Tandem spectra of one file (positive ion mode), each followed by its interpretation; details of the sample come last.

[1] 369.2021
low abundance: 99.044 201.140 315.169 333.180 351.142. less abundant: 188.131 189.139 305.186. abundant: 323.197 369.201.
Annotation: C18H29N2O6+; most likely C18H28N2O6 as [M+H]+. No structure assigned. tR 4.4 min.
Assigned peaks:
  188.131 = C12H16N2+•
  189.139 = C12H17N2+ loss of C6H12O6
  305.186 = C17H25N2O3+ loss of CH2O2 + H2O
  323.197 = C17H27N2O4+ loss of CH2O2
  333.180 = C18H25N2O4+ loss of 2 H2O
  369.201 = precursor

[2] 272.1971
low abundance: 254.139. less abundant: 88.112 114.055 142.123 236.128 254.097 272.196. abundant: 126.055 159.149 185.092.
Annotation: C13H26N3O3+; most likely C13H25N3O3 as [M+H]+. No structure assigned. tR 4.3 min.
Assigned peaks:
  88.112 = C5H14N+ loss of C8H12N2O3
  114.055 = C5H8NO2+ loss of C8H18N2O
  126.055 = C6H8NO2+ loss of C7H18N2O
  142.123 = C8H16NO+ loss of C5H10N2O2
  159.149 = C8H19N2O+ loss of C5H7NO2
  185.092 = C8H13N2O3+ loss of C5H13N
  272.196 = precursor

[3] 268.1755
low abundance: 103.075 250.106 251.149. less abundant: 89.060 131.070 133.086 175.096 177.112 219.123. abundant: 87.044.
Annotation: C11H26NO6+; most likely C11H22O6 as [M+NH4]+. No structure assigned. tR 3.6 min.
Ranked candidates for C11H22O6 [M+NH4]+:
  methyl 3-[2-[2-(2-methoxyethoxy)ethoxy]ethoxy]propanoate, COCCOCCOCCOCCC(=O)OC (12%)
  something else (88%)
Assigned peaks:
  87.044 = C4H7O2+ loss of C7H19NO4
  89.060 = C4H9O2+ loss of C7H17NO4
  103.075 = C5H11O2+ loss of C6H15NO4
  131.070 = C6H11O3+ loss of C5H15NO3
  133.086 = C6H13O3+ loss of C5H13NO3
  175.096 = C8H15O4+ loss of C3H11NO2
  177.112 = C8H17O4+ loss of C3H9NO2
  219.123 = C10H19O5+ loss of CH7NO
  251.149 = C11H23O6+ loss of NH3

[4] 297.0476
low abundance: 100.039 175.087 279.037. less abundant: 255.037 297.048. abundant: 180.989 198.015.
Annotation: C11H13N4O2S2+; most likely C11H12N4O2S2 as [M+H]+. No structure assigned. Class: Carboxylic acids and derivatives. tR 3.7 min.
Ranked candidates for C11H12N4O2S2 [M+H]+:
  CC(=O)NCC(=O)NCc1nc(-c2nccs2)cs1 (in silico) (15%)
  something else (85%)
Assigned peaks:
  100.039 = C4H6NO2+ loss of C7H7N3S2
  180.989 = C7H5N2S2+ loss of C4H8N2O2
  198.015 = C7H8N3S2+ loss of C4H5NO2
  255.037 = C9H11N4OS2+ loss of C2H2O
  279.037 = C11H11N4OS2+ loss of H2O
  297.048 = precursor

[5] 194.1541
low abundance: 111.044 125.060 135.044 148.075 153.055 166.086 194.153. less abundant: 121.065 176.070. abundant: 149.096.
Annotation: Composition C12H20NO+; not identified further. tR 4.3 min.
Assigned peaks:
  121.065 = C8H9O+ loss of C4H11N
  149.096 = C10H13O+ loss of C2H7N
  194.153 = precursor

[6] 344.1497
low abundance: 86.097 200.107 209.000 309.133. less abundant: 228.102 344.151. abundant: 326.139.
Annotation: Tentative composition C19H22NO5+. tR 3.8 min.
Assigned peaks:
  200.107 = C13H14NO+ loss of C6H8O4
  228.102 = C14H14NO2+ loss of C5H8O3
  326.139 = C19H20NO4+ loss of H2O
  344.151 = precursor

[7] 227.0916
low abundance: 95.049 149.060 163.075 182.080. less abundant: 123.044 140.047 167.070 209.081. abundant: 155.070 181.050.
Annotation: C11H15O5+; most likely C11H14O5 as [M+H]+. No structure assigned. Class: Organooxygen compounds. tR 3.8 min.
Ranked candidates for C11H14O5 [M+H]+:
  COc1cc(C(=O)CCO)cc(OC)c1O (40%)
  something else (60%)
Assigned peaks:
  95.049 = C6H7O+ loss of C5H8O4
  123.044 = C7H7O2+ loss of C4H8O3
  140.047 = C7H8O3+•
  149.060 = C9H9O2+ loss of C2H6O3
  155.070 = C8H11O3+ loss of C3H4O2
  163.075 = C10H11O2+ loss of CH2O2 + H2O
  167.070 = C9H11O3+ loss of C2H4O2
  181.050 = C9H9O4+ loss of C2H6O
  209.081 = C11H13O4+ loss of H2O

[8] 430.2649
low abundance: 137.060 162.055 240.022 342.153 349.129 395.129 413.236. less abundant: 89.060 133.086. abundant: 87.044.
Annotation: C18H40NO10+; most likely C18H36O10 as [M+NH4]+. No structure assigned. tR 4.6 min.
Ranked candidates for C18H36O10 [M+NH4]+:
  CC(=O)OCCOCCOCCOCCOCCOCCOCCOCCO (in silico) (10%)
  COC(=O)CCOCCOCCOCCOCCOCCOCCOCCO (3%)
  OCCOCCOCCOCCOC=COCCOCCOCCOCCO (in silico) (3%)
  something else (84%)
Assigned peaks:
  87.044 = C4H7O2+
  89.060 = C4H9O2+
  133.086 = C6H13O3+
  137.060 = C8H9O2+
  162.055 = C9H8NO2+

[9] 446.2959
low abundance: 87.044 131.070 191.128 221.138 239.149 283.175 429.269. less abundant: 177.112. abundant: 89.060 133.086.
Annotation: C19H44NO10+; most likely C19H40O10 as [M+NH4]+. No structure assigned. Class: Organooxygen compounds. tR 4.3 min.
Ranked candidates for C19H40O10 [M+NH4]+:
  CC(O)COCCOCCOCCOCCOCCOCCOCCOCCO (27%)
  CC(CO)OCCOCCOCCOCCOCCOCCOCCOCCO (in silico) (9%)
  nonaethylene glycol monomethyl ether, COCCOCCOCCOCCOCCOCCOCCOCCOCCO (7%)
  OCCCOCCOCCOCCOCCOCCOCCOCCOCCO (in silico) (4%)
  something else (53%)
Assigned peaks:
  87.044 = C4H7O2+
  89.060 = C4H9O2+
  133.086 = C6H13O3+
  177.112 = C8H17O4+
  429.269 = C19H41O10+ loss of NH3

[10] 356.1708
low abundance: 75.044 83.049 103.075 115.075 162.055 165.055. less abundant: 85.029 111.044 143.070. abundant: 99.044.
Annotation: Composition C17H26NO7+; not identified further. tR 3.0 min.
Assigned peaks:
  75.044 = C3H7O2+
  83.049 = C5H7O+
  85.029 = C4H5O2+
  99.044 = C5H7O2+
  103.075 = C5H11O2+
  111.044 = C6H7O2+
  115.075 = C6H11O2+
  143.070 = C7H11O3+
  162.055 = C9H8NO2+ loss of C8H18O5
  165.055 = C9H9O3+ loss of C8H17NO4

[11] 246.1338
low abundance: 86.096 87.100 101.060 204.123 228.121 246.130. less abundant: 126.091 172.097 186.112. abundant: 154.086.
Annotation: C11H20NO5+; most likely C11H19NO5 as [M+H]+. No structure assigned. tR 3.8 min.
Assigned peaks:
  86.096 = C5H12N+ loss of C6H8O5
  101.060 = C5H9O2+ loss of C6H11NO3
  126.091 = C7H12NO+ loss of C4H8O4
  154.086 = C8H12NO2+ loss of C3H8O3
  172.097 = C8H14NO3+ loss of C3H6O2
  186.112 = C9H16NO3+ loss of C2H4O2
  204.123 = C9H18NO4+ loss of C2H2O

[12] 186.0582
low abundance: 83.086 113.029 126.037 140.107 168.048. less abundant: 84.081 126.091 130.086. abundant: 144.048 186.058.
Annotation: C8H12NO2S+; most likely C8H11NO2S as [M+H]+. No structure assigned. tR 4.3 min.
Ranked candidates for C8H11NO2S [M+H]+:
  CC(=O)OCCc1scnc1C (19%)
  1-[5-(2-hydroxyethyl)-4-methyl-1,3-thiazol-2-yl]ethanone, CC(=O)c1nc(C)c(CCO)s1 (3%)
  something else (78%)
Assigned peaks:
  84.081 = C5H10N+ loss of C3H2O2S
  126.037 = C6H8NS+ loss of C2H4O2
  126.091 = C7H12NO+ loss of COS
  144.048 = C6H10NOS+ loss of C2H2O
  168.048 = C8H10NOS+ loss of H2O
  186.058 = precursor

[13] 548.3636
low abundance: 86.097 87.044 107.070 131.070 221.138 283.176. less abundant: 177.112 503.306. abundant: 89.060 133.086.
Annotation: C24H54NO12+; most likely C24H50O12 as [M+NH4]+. No structure assigned. Class: Organooxygen compounds. tR 4.3 min.
Ranked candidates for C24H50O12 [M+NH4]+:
  CCOCCOCCOCCOCCOCCOCCOCCOCCOCCOCCOCCO (in silico) (13%)
  something else (87%)
Assigned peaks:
  87.044 = C4H7O2+
  89.060 = C4H9O2+
  131.070 = C6H11O3+
  133.086 = C6H13O3+
  177.112 = C8H17O4+
  221.138 = C10H21O5+
  503.306 = C22H47O12+ loss of C2H7N

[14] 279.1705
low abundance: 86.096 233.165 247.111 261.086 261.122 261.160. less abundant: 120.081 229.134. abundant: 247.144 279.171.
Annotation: C15H23N2O3+; most likely C15H22N2O3 as [M+H]+. No structure assigned. tR 4.0 min.
Assigned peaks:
  86.096 = C5H12N+ loss of C10H11NO3
  120.081 = C8H10N+ loss of C7H13NO3
  229.134 = C14H17N2O+ loss of CH6O2
  233.165 = C14H21N2O+ loss of CH2O2
  247.144 = C14H19N2O2+ loss of CH4O
  261.160 = C15H21N2O2+ loss of H2O
  279.171 = precursor

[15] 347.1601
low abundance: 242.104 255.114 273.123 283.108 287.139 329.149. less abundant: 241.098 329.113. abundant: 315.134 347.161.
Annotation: C18H23N2O5+; most likely C18H22N2O5 as [M+H]+. No structure assigned. tR 4.0 min.
Assigned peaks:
  241.098 = C14H13N2O2+ loss of C4H10O3
  255.114 = C15H15N2O2+ loss of C3H8O3
  273.123 = C15H17N2O3+ loss of C3H6O2
  283.108 = C16H15N2O3+ loss of C2H8O2
  287.139 = C16H19N2O3+ loss of C2H4O2
  315.134 = C17H19N2O4+ loss of CH4O
  329.149 = C18H21N2O4+ loss of H2O
  347.161 = precursor

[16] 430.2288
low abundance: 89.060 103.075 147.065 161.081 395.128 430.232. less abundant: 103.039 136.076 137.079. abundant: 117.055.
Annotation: Composition C17H36NO11+; not identified further. Class: Carboxylic acids and derivatives. tR 4.5 min.
Assigned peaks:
  89.060 = C4H9O2+
  103.039 = C4H7O3+
  103.075 = C5H11O2+
  117.055 = C5H9O3+
  147.065 = C6H11O4+
  161.081 = C7H13O4+
  430.232 = precursor

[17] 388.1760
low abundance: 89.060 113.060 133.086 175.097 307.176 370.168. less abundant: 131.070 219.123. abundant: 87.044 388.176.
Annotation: Composition C21H26NO6+; not identified further. tR 4.3 min.
Assigned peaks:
  87.044 = C4H7O2+
  113.060 = C6H9O2+
  131.070 = C6H11O3+
  175.097 = C8H15O4+
  219.123 = C10H19O5+ loss of C11H7NO
  388.176 = precursor

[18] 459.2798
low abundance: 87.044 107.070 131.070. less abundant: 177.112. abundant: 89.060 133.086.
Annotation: Composition C20H43O11+; not identified further. Class: Organooxygen compounds. tR 4.1 min.
Assigned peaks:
  87.044 = C4H7O2+
  89.060 = C4H9O2+
  133.086 = C6H13O3+
  177.112 = C8H17O4+

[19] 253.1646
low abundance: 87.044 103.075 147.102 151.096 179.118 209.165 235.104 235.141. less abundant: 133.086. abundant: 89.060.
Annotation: Level 3: related to the [M+H]+ ion of Tetraethyleneglycol monobutyl ether, CCCCOCCOCCOCCOCCO, with +O -CH2 (+1.9793 Da). Likely C11H24O6, observed as [M+H]+. Treat the relationship as a lead only. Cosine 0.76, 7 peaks. tR 3.1 min.
Assigned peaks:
  87.044 = C4H7O2+ loss of C7H18O4
  89.060 = C4H9O2+ loss of C7H16O4
  103.075 = C5H11O2+ loss of C6H14O4
  133.086 = C6H13O3+ loss of C5H12O3
  147.102 = C7H15O3+ loss of C4H10O3
  151.096 = C6H15O4+ loss of C5H10O2

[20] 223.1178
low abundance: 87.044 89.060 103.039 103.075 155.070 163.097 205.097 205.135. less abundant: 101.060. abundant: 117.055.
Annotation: C9H19O6+; most likely C9H18O6 as [M+H]+. No structure assigned. Class: Carboxylic acids and derivatives. tR 2.9 min.
Ranked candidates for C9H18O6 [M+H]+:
  methyl 2-[2-[2-(2-hydroxyethoxy)ethoxy]ethoxy]acetate, COC(=O)COCCOCCOCCO (22%)
  2-[2-(2-hydroxyethoxy)ethoxy]ethyl 2-methoxyacetate, COCC(=O)OCCOCCOCCO (12%)
  something else (66%)
Assigned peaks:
  87.044 = C4H7O2+ loss of C5H12O4
  89.060 = C4H9O2+ loss of C5H10O4
  101.060 = C5H9O2+ loss of C4H10O4
  103.075 = C5H11O2+ loss of C4H8O4
  117.055 = C5H9O3+ loss of C4H10O3

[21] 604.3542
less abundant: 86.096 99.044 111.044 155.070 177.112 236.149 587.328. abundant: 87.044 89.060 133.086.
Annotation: C26H54NO14+; most likely C26H50O14 as [M+NH4]+. No structure assigned. tR 4.4 min.
Assigned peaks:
  87.044 = C4H7O2+
  89.060 = C4H9O2+
  99.044 = C5H7O2+
  111.044 = C6H7O2+
  133.086 = C6H13O3+
  155.070 = C8H11O3+
  177.112 = C8H17O4+
  236.149 = C10H22NO5+
  587.328 = C26H51O14+ loss of NH3

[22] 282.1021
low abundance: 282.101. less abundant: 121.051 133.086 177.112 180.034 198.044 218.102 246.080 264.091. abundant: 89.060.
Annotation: C11H16N5O2S+; most likely C11H15N5O2S as [M+H]+. No structure assigned. Class: Imidazopyrimidines. tR 3.6 min.
Ranked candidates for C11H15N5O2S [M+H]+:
  CC(=CCNc1nc(S(C)=O)nc2nc[nH]c12)CO (in silico) (16%)
  something else (84%)
Assigned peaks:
  121.051 = C5H5N4+ loss of C6H11NO2S
  180.034 = C6H6N5S+ loss of C5H10O2
  198.044 = C6H8N5OS+ loss of C5H8O
  246.080 = C11H12N5S+ loss of 2 H2O
  264.091 = C11H14N5OS+ loss of H2O
  282.101 = precursor

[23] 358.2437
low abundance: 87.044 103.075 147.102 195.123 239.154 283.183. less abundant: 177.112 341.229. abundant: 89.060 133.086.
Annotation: C15H36NO8+; most likely C15H32O8 as [M+NH4]+. No structure assigned. Class: Organooxygen compounds. tR 3.8 min.
Ranked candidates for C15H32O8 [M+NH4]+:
  COCCOCCOCCOCCOCCOCCOCCO (30%)
  OCCCOCCOCCOCCOCCOCCOCCO (19%)
  CC(O)COCCOCCOCCOCCOCCOCCO (17%)
  CC(CO)OCCOCCOCCOCCOCCOCCO (in silico) (3%)
  something else (31%)
Assigned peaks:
  87.044 = C4H7O2+
  89.060 = C4H9O2+
  133.086 = C6H13O3+
  147.102 = C7H15O3+
  177.112 = C8H17O4+ loss of C7H19NO4

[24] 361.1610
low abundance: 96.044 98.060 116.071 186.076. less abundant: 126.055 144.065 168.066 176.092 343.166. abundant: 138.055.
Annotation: Tentative composition C15H25N2O8+. tR 3.8 min.
Ranked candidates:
  COC(=O)C(C)NC(=O)C(C)OC1C(O)C2COC(O2)C1NC(C)=O as [M+H]+ (in silico) (9%)
  COC(=O)C(C)NC(=O)C(C)OC1C(O)C(CO)OC(O)C1NC(C)=O as [M+H-H2O]+ (in silico) (4%)
  something else (87%)
Assigned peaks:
  96.044 = C5H6NO+
  98.060 = C5H8NO+
  116.071 = C5H10NO2+
  126.055 = C6H8NO2+
  138.055 = C7H8NO2+
  144.065 = C6H10NO3+
  168.066 = C8H10NO3+ loss of C7H15NO5
  176.092 = C7H14NO4+ loss of C8H11NO4
  186.076 = C8H12NO4+ loss of C7H13NO4

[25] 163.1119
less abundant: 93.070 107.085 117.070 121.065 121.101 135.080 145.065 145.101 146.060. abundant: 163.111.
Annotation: Composition C11H15O+; not identified further. tR 4.3 min.
Assigned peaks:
  93.070 = C7H9+ loss of C4H6O
  107.085 = C8H11+ loss of C3H4O
  117.070 = C9H9+ loss of C2H6O
  121.065 = C8H9O+ loss of C3H6
  135.080 = C9H11O+ loss of C2H4
  145.101 = C11H13+ loss of H2O
  163.111 = precursor

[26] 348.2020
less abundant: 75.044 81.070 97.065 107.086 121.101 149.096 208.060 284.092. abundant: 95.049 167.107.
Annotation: C16H30NO7+; most likely C16H26O7 as [M+NH4]+. No structure assigned. tR 4.2 min.
Assigned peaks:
  75.044 = C3H7O2+
  81.070 = C6H9+
  95.049 = C6H7O+
  97.065 = C6H9O+
  107.086 = C8H11+
  149.096 = C10H13O+ loss of C6H17NO6
  167.107 = C10H15O2+ loss of C6H15NO5

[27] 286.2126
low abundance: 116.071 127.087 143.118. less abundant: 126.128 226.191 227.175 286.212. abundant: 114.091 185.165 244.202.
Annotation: C14H28N3O3+; most likely C14H27N3O3 as [M+H]+. No structure assigned. Class: Carboxylic acids and derivatives. tR 3.1 min.
Ranked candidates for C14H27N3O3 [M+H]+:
  CC(=O)NCCCCN(CCCCNC(C)=O)C(C)=O (in silico) (11%)
  6-acetamido-N-(4-acetamidobutyl)hexanamide, CC(=O)NCCCCCC(=O)NCCCCNC(C)=O (6%)
  CC(=O)NCCCCNCCCCN(C(C)=O)C(C)=O (in silico) (5%)
  something else (78%)
Assigned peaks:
  114.091 = C6H12NO+ loss of C8H16N2O2
  116.071 = C5H10NO2+ loss of C9H18N2O
  126.128 = C8H16N+ loss of C6H12N2O3
  127.087 = C6H11N2O+ loss of C8H17NO2
  143.118 = C7H15N2O+ loss of C7H13NO2
  185.165 = C10H21N2O+ loss of C4H7NO2
  226.191 = C12H24N3O+ loss of C2H4O2
  227.175 = C12H23N2O2+ loss of C2H5NO
  244.202 = C12H26N3O2+ loss of C2H2O
  286.212 = precursor

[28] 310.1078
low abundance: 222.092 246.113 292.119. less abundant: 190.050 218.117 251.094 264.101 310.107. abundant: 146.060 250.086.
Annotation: Composition C18H16NO4+; not identified further. tR 4.6 min.
Assigned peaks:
  146.060 = C9H8NO+ loss of C9H8O3
  190.050 = C10H8NO3+ loss of C8H8O
  222.092 = C15H12NO+ loss of C3H4O3
  250.086 = C16H12NO2+ loss of C2H4O2
  251.094 = C16H13NO2+•
  264.101 = C17H14NO2+ loss of CH2O2
  310.107 = precursor

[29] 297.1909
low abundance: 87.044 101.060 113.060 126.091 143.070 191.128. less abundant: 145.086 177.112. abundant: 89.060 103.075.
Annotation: C13H29O7+; most likely C13H28O7 as [M+H]+. No structure assigned. tR 3.8 min.
Assigned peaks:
  87.044 = C4H7O2+
  89.060 = C4H9O2+
  101.060 = C5H9O2+ loss of C8H20O5
  103.075 = C5H11O2+ loss of C8H18O5
  113.060 = C6H9O2+ loss of C7H20O5
  143.070 = C7H11O3+ loss of C6H18O4
  145.086 = C7H13O3+ loss of C6H16O4
  177.112 = C8H17O4+ loss of C5H12O3
  191.128 = C9H19O4+ loss of C4H10O3

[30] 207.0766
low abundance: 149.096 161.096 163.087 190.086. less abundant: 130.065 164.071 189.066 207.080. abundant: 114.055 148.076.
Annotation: Composition C10H11N2O3+; not identified further. tR 4.4 min.
Assigned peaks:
  114.055 = C5H8NO2+ loss of C5H3NO
  130.065 = C9H8N+ loss of CH3NO3
  148.076 = C9H10NO+ loss of CHNO2
  163.087 = C9H11N2O+ loss of CO2
  164.071 = C9H10NO2+ loss of HNCO
  189.066 = C10H9N2O2+ loss of H2O

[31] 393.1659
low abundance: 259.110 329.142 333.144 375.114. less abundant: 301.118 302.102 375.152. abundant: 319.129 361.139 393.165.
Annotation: Tentative composition C19H25N2O7+. tR 3.8 min.
Assigned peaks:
  301.118 = C16H17N2O4+ loss of C3H8O3
  302.102 = C16H16NO5+ loss of C3H9NO2
  319.129 = C16H19N2O5+ loss of C3H6O2
  333.144 = C17H21N2O5+ loss of C2H4O2
  361.139 = C18H21N2O6+ loss of CH4O
  393.165 = precursor

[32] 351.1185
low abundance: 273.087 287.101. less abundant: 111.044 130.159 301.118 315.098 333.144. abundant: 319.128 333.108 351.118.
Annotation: Composition C16H19N2O7+; not identified further. tR 3.2 min.
Assigned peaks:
  111.044 = C6H7O2+
  273.087 = C14H13N2O4+ loss of C2H6O3
  315.098 = C16H15N2O5+ loss of 2 H2O
  333.108 = C16H17N2O6+ loss of H2O
  351.118 = precursor

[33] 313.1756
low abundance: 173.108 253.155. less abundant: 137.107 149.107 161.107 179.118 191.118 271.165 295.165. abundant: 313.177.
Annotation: C15H25N2O5+; most likely C15H24N2O5 as [M+H]+. No structure assigned. Class: Benzene and substituted derivatives. tR 3.3 min.
Ranked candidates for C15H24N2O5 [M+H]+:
  CC(=O)Nc1cc(C)c(C)cc1NCC(O)C(O)C(O)CO (in silico) (21%)
  something else (79%)
Assigned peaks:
  137.107 = C8H13N2+ loss of C7H12O5
  149.107 = C9H13N2+ loss of C6H12O5
  161.107 = C10H13N2+ loss of C5H12O5
  179.118 = C10H15N2O+ loss of C5H10O4
  191.118 = C11H15N2O+ loss of C4H10O4
  253.155 = C13H21N2O3+ loss of C2H4O2
  271.165 = C13H23N2O4+ loss of C2H2O
  295.165 = C15H23N2O4+ loss of H2O
  313.177 = precursor

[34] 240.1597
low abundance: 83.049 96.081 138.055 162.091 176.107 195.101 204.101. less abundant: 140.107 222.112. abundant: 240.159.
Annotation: C13H22NO3+; most likely C13H21NO3 as [M+H]+. No structure assigned. tR 4.3 min.
Assigned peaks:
  83.049 = C5H7O+ loss of C8H15NO2
  96.081 = C6H10N+ loss of C7H12O3
  138.055 = C7H8NO2+ loss of C6H14O
  140.107 = C8H14NO+ loss of C5H8O2
  162.091 = C10H12NO+ loss of C3H10O2
  176.107 = C11H14NO+ loss of C2H8O2
  195.101 = C11H15O3+ loss of C2H7N
  240.159 = precursor

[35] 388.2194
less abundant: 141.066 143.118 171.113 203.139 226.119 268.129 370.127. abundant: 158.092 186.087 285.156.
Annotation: C16H30N5O6+; most likely C16H29N5O6 as [M+H]+. No structure assigned. Class: Polypeptides. tR 3.5 min.
Assigned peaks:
  141.066 = C6H9N2O2+
  143.118 = C7H15N2O+
  158.092 = C6H12N3O2+
  171.113 = C8H15N2O2+
  186.087 = C7H12N3O3+
  203.139 = C9H19N2O3+ loss of C7H11N3O3
  226.119 = C10H16N3O3+ loss of C6H14N2O3
  268.129 = C12H18N3O4+ loss of C4H12N2O2
  285.156 = C12H21N4O4+ loss of C4H9NO2

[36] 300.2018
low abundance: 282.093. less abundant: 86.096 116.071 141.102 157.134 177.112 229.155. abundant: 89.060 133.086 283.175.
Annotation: Composition C12H30NO7+; not identified further. Class: Organooxygen compounds. tR 3.0 min.
Assigned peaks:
  89.060 = C4H9O2+
  133.086 = C6H13O3+ loss of C6H17NO4
  283.175 = C12H27O7+ loss of NH3

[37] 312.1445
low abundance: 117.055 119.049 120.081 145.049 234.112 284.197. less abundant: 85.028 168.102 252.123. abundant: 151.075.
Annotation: Composition C15H22NO6+; not identified further. Class: Phenols. tR 4.2 min.
Assigned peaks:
  85.028 = C4H5O2+
  151.075 = C9H11O2+ loss of C6H11NO4
  168.102 = C9H14NO2+ loss of C6H8O4
  234.112 = C13H16NO3+ loss of C2H6O3
  252.123 = C13H18NO4+ loss of C2H4O2

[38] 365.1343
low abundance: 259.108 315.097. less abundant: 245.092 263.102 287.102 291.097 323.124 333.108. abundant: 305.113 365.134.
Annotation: C17H21N2O7+; most likely C17H20N2O7 as [M+H]+. No structure assigned. tR 4.3 min.
Assigned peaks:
  245.092 = C13H13N2O3+ loss of C4H8O4
  259.108 = C14H15N2O3+ loss of C3H6O4
  263.102 = C13H15N2O4+ loss of C4H6O3
  287.102 = C15H15N2O4+ loss of C2H6O3
  291.097 = C14H15N2O5+ loss of C3H6O2
  305.113 = C15H17N2O5+ loss of C2H4O2
  315.097 = C16H15N2O5+ loss of CH6O2
  323.124 = C15H19N2O6+ loss of C2H2O
  333.108 = C16H17N2O6+ loss of CH4O
  365.134 = precursor

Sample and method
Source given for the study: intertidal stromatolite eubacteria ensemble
Mass spectrometer: Q Exactive
Material: pool water (dissolved organic matter)
Method: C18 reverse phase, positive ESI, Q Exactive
Site: S10
Extract: methanol (100%)
Setting: stromatolite barrage pool
Project: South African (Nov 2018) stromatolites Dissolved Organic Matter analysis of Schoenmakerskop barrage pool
